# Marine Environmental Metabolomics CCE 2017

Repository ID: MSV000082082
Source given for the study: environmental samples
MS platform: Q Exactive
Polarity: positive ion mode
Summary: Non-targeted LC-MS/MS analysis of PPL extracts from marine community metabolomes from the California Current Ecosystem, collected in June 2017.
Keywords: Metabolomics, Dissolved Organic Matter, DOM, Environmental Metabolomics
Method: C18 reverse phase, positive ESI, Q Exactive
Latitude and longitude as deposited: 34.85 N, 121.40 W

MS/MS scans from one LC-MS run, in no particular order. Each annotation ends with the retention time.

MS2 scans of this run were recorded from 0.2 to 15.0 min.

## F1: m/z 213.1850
> 25 %: 213.1850 [C13H25O2+ precursor] / 95.0856 [C7H11+] / 81.0701 [C6H9+] / 121.1013 / 135.1169 [C10H15+] / 107.0856 [C8H11+] / 177.1639 [C13H21+]. 5–25 %: 93.0700 [C7H9+] / 109.1013 [C8H13+] / 83.0857 [C6H11+] / 172.1698 / 97.1013 [C7H13+] / 99.0805 [C6H11O+] / 137.1325 [C10H17+] / 79.0544 / 85.0649 / 123.1169 [C9H15+] / 88.0758 / 111.0806 / 113.0962 [C7H13O+] / 149.1325 [C11H17+] / 97.0650. ≤ 5 %: 125.0960 [C8H13O+] / 145.0427 / 181.1227 / 139.1116 [C9H15O+] / 153.0916 / 153.1272 [C10H17O+].
Interpretation: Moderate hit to delta-Tridecalactone, CCCCCCCCC1CCCC(=O)O1; C13H24O2 as [M+H]+. The formula is firmer than the structure. Class: Lactones. Retention 571 s.

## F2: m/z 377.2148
> 25 %: 177.0885 [C7H9N6+] / 207.0992 [C8H11N6O+] / 163.0729 [C6H7N6+]. 5–25 %: 283.1514 [C11H19N6O3+] / 269.1351 / 239.1252. ≤ 5 %: 253.1420 / 301.1621 [C11H21N6O4+] / 359.1498.
Interpretation: Level 2: C14H28N6O6 | [M+H]+ | COCN(CO)c1nc(N(COC)COC)nc(N(COC)COC)n1. Retention 351 s.

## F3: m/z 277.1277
> 25 %: 157.0496 [C7H9O4+]. 5–25 %: 133.0496 [C5H9O4+] / 129.0182 [C5H5O4+] / 105.0183 [C3H5O4+]. ≤ 5 %: 203.0914 [C9H15O5+] / 139.0026.
Interpretation: Triethyl citrate, C12H20O7, [M+H]+, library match (level 2). SMILES CCOC(=O)CC(O)(CC(=O)OCC)C(=O)OCC. (Carboxylic acids and derivatives). Retention 408 s.

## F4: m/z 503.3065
> 25 %: 89.0599 [C4H9O2+] / 133.0861 [C6H13O3+]. 5–25 %: 87.0444 [C4H7O2+] / 177.1123 [C8H17O4+] / 447.3494. ≤ 5 %: 109.0648.
Interpretation: Tentative: undecaethylene glycol (C22H46O12, [M+H]+), OCCOCCOCCOCCOCCOCCOCCOCCOCCOCCOCCO, or a close isomer. Retention 252 s.

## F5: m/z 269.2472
> 25 %: 219.2110 [C16H27+] / 135.1169 [C10H15+] / 121.1012 [C9H13+] / 83.0857 [C6H11+] / 237.2214 [C16H29O+] / 97.1012 [C7H13+] / 81.0700 [C6H9+] / 95.0856 [C7H11+] / 149.1326 / 107.0856 [C8H11+] / 93.0699 [C7H9+] / 109.1012 [C8H13+] / 163.1482 / 123.1168 [C9H15+] / 97.0649 [C6H9O+]. 5–25 %: 111.0805 [C7H11O+] / 111.1168 [C8H15+] / 137.1325 [C10H17+] / 125.0962 [C8H13O+] / 79.0544 / 139.1118 [C9H15O+] / 85.1013 [C6H13+] / 177.1637 / 269.2473 [C17H33O2+ precursor] / 153.1275 [C10H17O+] / 167.1432 [C11H19O+] / 125.1325 [C9H17+] / 129.0910.
Interpretation: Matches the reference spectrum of FA 16:1 methyl ester: C17H32O2, ion [M+H]+. Class: fatty acid ester. Retention 650 s.

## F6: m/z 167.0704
> 25 %: 139.0755 [C8H11O2+]. 5–25 %: 124.0520 [C7H8O2+•] / 167.0705 [C9H11O3+ precursor] / 84.9599 / 108.0570. ≤ 5 %: 102.9704 / 125.0598 [C7H9O2+] / 109.0649 [C7H9O+].
Interpretation: [M+H]+, C9H10O3, COc1ccc(C=O)cc1OC, 3,4-Dimethoxybenzaldehyde [level 2]. Retention 325 s.
